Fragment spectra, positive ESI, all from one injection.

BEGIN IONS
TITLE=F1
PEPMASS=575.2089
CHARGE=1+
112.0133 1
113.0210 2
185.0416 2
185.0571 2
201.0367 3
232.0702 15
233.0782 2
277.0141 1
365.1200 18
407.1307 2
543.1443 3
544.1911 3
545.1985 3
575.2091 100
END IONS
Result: Likely formula C27H36O12 ([M+Na]+, ion C27H36NaO12+). (p = 0.98). Retention 285 s.
Peaks: 575.2091 precursor; 545.1985 C26H34NaO11+ loss of CH2O; 544.1911 C26H33NaO11+•; 407.1307 C18H24NaO9+; 365.1200 C16H22NaO8+; 233.0782 C11H14NaO4+; 232.0702 C11H13NaO4+•; 201.0367 C6H10NaO6+; 185.0571 C10H10NaO2+; 185.0416 C6H10NaO5+; 113.0210 C3H6NaO3+
Possible structures for C27H36O12 [M+Na]+ (probability): COc1cc(C(O)C(C)Oc2c(OC)cc(C=CCO)cc2OC)ccc1OC1OC(CO)C(O)C(O)C1O 8%; COc1cc(C(OC)C(COC2OC(CO)C(O)C(O)C2O)Oc2ccc(C=CCO)cc2OC)ccc1O (in silico) 5%; COc1cc(C(OC2OC(CO)C(O)C(O)C2O)C(C)Oc2c(OC)cc(C=CCO)cc2OC)ccc1O (in silico) 3%; not listed 84%

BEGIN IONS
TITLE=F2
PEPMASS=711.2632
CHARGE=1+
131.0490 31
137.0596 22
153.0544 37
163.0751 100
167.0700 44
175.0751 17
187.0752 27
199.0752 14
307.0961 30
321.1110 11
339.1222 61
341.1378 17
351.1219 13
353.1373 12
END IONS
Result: Composition C37H43O14+; not identified further. (p = 0.95). Retention 288 s.
Peaks: 353.1373 C21H21O5+; 351.1219 C21H19O5+; 341.1378 C20H21O5+; 339.1222 C20H19O5+; 321.1110 C20H17O4+; 307.0961 C19H15O4+; 199.0752 C13H11O2+; 187.0752 C12H11O2+; 175.0751 C11H11O2+; 167.0700 C9H11O3+; 163.0751 C10H11O2+; 153.0544 C8H9O3+; 137.0596 C8H9O2+; 131.0490 C9H7O+

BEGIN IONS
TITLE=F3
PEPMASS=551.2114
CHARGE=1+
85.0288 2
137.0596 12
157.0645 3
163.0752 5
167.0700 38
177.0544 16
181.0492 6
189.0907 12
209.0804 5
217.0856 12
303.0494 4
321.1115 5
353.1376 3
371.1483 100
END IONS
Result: Composition C27H35O12+; not identified further. (p = 0.99). Retention 289 s.
Peaks: 371.1483 C21H23O6+; 217.0856 C13H13O3+; 209.0804 C11H13O4+; 189.0907 C12H13O2+; 181.0492 C9H9O4+; 177.0544 C10H9O3+; 167.0700 C9H11O3+; 163.0752 C10H11O2+; 137.0596 C8H9O2+

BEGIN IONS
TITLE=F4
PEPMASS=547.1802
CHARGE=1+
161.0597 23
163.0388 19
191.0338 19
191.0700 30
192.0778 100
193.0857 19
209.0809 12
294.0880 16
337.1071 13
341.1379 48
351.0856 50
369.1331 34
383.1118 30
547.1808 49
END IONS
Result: Composition C27H31O12+; not identified further. (p = 0.93). Retention 290 s.
Peaks: 547.1808 precursor; 383.1118 C21H19O7+; 369.1331 C21H21O6+; 351.0856 C20H15O6+; 341.1379 C20H21O5+; 337.1071 C20H17O5+; 294.0880 C18H14O4+•; 209.0809 C11H13O4+; 193.0857 C11H13O3+; 192.0778 C11H12O3+•; 191.0700 C11H11O3+; 191.0338 C10H7O4+; 163.0388 C9H7O3+; 161.0597 C10H9O2+

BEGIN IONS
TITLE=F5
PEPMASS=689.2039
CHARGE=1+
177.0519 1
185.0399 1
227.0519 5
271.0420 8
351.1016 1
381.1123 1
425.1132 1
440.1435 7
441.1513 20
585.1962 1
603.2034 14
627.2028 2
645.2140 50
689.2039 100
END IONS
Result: Likely formula C31H38O16 ([M+Na]+, ion C31H38NaO16+). Likely class: Lignan glycosides. (p = 0.98). Retention 292 s.
Peaks: 689.2039 precursor; 645.2140 C30H38NaO14+ loss of CO2; 603.2034 C28H36NaO13+ loss of C3H2O3; 441.1513 C22H26NaO8+; 440.1435 C22H25NaO8+•; 271.0420 C9H12NaO8+; 227.0519 C8H12NaO6+

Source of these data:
Species: Veronicastrum virginicum
Mass spectrometer: Orbitrap Fusion
Setting: botanical garden, adult live plants
Material: stem
Project: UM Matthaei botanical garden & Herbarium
